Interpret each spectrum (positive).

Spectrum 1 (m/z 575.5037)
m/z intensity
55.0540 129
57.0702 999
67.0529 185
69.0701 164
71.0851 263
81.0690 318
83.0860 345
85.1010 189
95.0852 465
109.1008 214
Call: Likely formula C37H68O5 ([M+H-H2O]+, ion C37H67O4+). Class: Glycerolipids. Estimated probability 0.92. RT = 17.0 min

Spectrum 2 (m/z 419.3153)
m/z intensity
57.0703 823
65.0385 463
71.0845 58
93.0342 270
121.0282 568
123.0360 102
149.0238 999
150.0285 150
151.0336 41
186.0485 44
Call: Level 2: Diisononyl phthalate | C26H42O4 | [M+H]+ | CC(C)CCCCCCOC(=O)c1ccccc1C(=O)OCCCCCCC(C)C No standard was run, so an isomer is possible. (Benzenoids > Benzene and substituted derivatives). RT = 17.1 min

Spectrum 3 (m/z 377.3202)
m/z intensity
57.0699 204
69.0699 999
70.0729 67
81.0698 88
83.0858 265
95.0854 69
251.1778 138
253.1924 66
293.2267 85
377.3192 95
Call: The ion is C28H41+. Class: Steroids and steroid derivatives. Estimated probability 1.00. RT = 17.4 min

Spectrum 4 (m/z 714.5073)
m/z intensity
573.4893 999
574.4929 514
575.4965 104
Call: [M+H]+ of PE 34:3, C39H72NO8P (rule-based lipid annotation). Only the total of carbons and double bonds is known. RT = 17.2 min

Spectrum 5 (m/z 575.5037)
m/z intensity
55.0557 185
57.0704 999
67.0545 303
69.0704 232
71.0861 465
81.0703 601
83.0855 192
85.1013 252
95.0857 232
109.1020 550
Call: Likely formula C37H68O5 ([M+H-H2O]+, ion C37H67O4+). Class: Glycerolipids. Estimated probability 0.91. RT = 16.3 min

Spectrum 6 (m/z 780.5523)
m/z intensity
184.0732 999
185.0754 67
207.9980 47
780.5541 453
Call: [M+H]+ of PC 36:5, C44H78NO8P (rule-based lipid annotation). RT = 17.3 min

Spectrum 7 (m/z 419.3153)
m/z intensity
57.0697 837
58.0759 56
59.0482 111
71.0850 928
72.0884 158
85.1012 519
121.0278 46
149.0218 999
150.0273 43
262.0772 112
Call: Diisononyl phthalate, C26H42O4, [M+H]+, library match (level 2). SMILES CC(C)CCCCCCOC(=O)c1ccccc1C(=O)OCCCCCCC(C)C The isomer Maxacalcitol (C=C1C(=CC=C2CCCC3(C)C2CCC3C(C)OCCC(C)(C)O)CC(O)CC1O) fits about as well. Compound class: Benzene and substituted derivatives. RT = 16.7 min

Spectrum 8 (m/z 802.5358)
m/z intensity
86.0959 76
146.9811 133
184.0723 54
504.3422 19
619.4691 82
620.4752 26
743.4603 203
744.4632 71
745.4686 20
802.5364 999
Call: [M+Na]+ of PC 36:5, C44H78NO8P. Estimated probability 0.94. RT = 16.9 min

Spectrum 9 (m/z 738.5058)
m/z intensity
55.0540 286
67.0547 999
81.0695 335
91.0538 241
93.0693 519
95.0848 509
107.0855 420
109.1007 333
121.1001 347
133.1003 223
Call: The ion is C41H73NO8P+. Class: Glycerophospholipids. Estimated probability 1.00. RT = 16.6 min

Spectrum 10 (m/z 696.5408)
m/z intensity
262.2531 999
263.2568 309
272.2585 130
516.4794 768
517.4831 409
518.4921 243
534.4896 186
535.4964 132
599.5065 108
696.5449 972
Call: Assigned ions: 534.4896 C34H64NO3+, 518.4921 C34H64NO2+, 517.4831 C31H65O5+, 262.2531 C18H32N+. Likely formula C40H73NO8 ([M+H]+, ion C40H74NO8+). Class: Sphingolipids. Estimated probability 0.95. RT = 16.4 min

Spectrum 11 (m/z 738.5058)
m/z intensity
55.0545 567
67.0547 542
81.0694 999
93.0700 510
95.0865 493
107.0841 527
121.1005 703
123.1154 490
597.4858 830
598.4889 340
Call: [M+H]+ of PE 36:5, C41H72NO8P (rule-based lipid annotation). RT = 16.6 min

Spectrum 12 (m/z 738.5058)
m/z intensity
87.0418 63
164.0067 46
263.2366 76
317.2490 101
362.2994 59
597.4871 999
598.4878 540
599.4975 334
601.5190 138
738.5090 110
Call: PE 36:5, C41H72NO8P, [M+H]+; phosphatidylethanolamine by its class-specific fragments. Sum composition; the individual chains are not resolved. RT = 16.7 min

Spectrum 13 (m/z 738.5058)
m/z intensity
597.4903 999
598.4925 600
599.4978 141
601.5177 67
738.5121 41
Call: Fragments are those of a phosphatidylethanolamine. Mass fits PE 36:5, C41H72NO8P, as [M+H]+. RT = 16.6 min

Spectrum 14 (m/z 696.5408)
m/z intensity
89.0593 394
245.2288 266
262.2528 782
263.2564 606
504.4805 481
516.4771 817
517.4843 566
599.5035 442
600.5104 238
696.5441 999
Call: Main product ions: 516.4771 C34H62NO2+, 262.2528 C18H32N+. Likely formula C40H73NO8 ([M+H]+, ion C40H74NO8+). Class: Sphingolipids. Estimated probability 0.94. RT = 16.4 min

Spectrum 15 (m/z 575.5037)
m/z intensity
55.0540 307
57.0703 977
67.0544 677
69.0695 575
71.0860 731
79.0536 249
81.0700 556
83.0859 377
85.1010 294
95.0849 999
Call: Likely formula C37H68O5 ([M+H-H2O]+, ion C37H67O4+). Class: Glycerolipids. Estimated probability 0.91. RT = 16.7 min

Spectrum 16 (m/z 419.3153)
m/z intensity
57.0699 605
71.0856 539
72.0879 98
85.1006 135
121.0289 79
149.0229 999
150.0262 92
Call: [M+H]+ of Diisononyl phthalate (C26H42O4); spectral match. C(CCCCCC(C)C)OC(=O)c1ccccc1C(=O)OCCCCCCC(C)C Stereochemistry is not determined. Compound class: Benzenoids > Benzene and substituted derivatives. RT = 17.0 min

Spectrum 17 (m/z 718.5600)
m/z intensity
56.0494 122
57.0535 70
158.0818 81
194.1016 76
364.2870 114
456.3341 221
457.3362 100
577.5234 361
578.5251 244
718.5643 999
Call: Unassigned. RT = 16.5 min

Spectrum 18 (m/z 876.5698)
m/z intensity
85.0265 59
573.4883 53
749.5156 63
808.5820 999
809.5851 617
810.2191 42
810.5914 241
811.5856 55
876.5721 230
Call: No confident match or formula. RT = 16.6 min

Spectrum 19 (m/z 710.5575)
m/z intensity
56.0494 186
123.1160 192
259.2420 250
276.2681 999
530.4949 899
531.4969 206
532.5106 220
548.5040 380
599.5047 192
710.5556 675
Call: Assigned ions: 548.5040 C35H66NO3+, 532.5106 C35H66NO2+, 530.4949 C35H64NO2+, 276.2681 C19H34N+, 259.2420 C19H31+, 123.1160 C9H15+. The ion is C41H76NO8+. Class: Sphingolipids. Estimated probability 0.92. RT = 17.1 min

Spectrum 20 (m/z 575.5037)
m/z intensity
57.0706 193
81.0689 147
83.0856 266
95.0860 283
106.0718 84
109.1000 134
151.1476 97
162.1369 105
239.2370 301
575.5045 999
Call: Assigned ions: 239.2370 C16H31O+, 95.0860 C7H11+, 83.0856 C6H11+, 57.0706 C4H9+. The ion is C37H67O4+. Estimated probability 0.99. RT = 16.7 min

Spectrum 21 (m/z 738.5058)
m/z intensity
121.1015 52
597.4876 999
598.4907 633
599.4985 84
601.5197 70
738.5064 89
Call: Level 3: PE 36:5 | C41H72NO8P | [M+H]+. Only the total of carbons and double bonds is known. RT = 16.6 min

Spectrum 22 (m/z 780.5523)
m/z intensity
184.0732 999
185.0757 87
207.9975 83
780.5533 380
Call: [M+H]+ of PC 36:5, C44H78NO8P (rule-based lipid annotation). Only the total of carbons and double bonds is known. RT = 17.3 min

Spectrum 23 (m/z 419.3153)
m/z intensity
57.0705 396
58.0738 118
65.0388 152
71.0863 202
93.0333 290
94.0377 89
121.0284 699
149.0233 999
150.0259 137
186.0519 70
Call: Level 2: Diisononyl phthalate | C26H42O4 | [M+H]+ | CC(C)CCCCCCOC(=O)c1ccccc1C(=O)OCCCCCCC(C)C A positional isomer or stereoisomer could give the same spectrum. Class: Benzenoids / Benzene and substituted derivatives. RT = 17.0 min

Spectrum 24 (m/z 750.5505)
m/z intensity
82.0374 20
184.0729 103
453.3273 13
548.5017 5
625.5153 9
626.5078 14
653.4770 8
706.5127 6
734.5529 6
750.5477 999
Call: Unknown. RT = 16.7 min

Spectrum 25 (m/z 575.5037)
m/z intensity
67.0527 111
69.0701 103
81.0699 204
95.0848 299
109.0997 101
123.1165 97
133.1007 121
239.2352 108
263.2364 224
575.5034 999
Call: The ion is C37H67O4+. Estimated probability 0.99. RT = 16.6 min

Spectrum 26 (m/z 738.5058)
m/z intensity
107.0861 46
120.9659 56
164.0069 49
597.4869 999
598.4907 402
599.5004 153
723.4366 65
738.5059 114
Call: Lipid: PE 36:5 (C41H72NO8P, [M+H]+). Only the total of carbons and double bonds is known. RT = 16.6 min

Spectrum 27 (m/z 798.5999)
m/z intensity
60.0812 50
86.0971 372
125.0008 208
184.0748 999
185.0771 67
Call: The ion is C45H85NO8P+. Class: Glycerophospholipids. Estimated probability 0.99. RT = 16.5 min

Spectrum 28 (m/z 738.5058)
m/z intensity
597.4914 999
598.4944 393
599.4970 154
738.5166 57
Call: [M+H]+ of PE 36:5, C41H72NO8P (rule-based lipid annotation). RT = 16.5 min

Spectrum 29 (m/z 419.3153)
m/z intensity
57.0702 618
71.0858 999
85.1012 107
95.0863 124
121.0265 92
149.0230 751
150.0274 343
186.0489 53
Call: Fragment formulas: 149.0230 C8H5O3+, 71.0858 C5H11+, 57.0702 C4H9+. [M+H]+ of Diisononyl phthalate (C26H42O4); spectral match. CC(C)CCCCCCOC(=O)c1ccccc1C(=O)OCCCCCCC(C)C No standard was run, so an isomer is possible. (Benzenoids / Benzene and substituted derivatives). RT = 16.6 min

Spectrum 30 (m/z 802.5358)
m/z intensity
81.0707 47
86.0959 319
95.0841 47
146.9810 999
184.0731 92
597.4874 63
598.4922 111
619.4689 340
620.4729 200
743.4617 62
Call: Fragment formulas: 146.9810 C2H5NaO4P+, 86.0959 C5H12N+. Likely formula C44H78NO8P ([M+Na]+, ion C44H78NNaO8P+). Class: Glycerophospholipids. Estimated probability 0.94. RT = 17.0 min

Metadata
Source: Tolypocladium inflatum
Instrument: 6545 Q-TOF LC/MS
Preparation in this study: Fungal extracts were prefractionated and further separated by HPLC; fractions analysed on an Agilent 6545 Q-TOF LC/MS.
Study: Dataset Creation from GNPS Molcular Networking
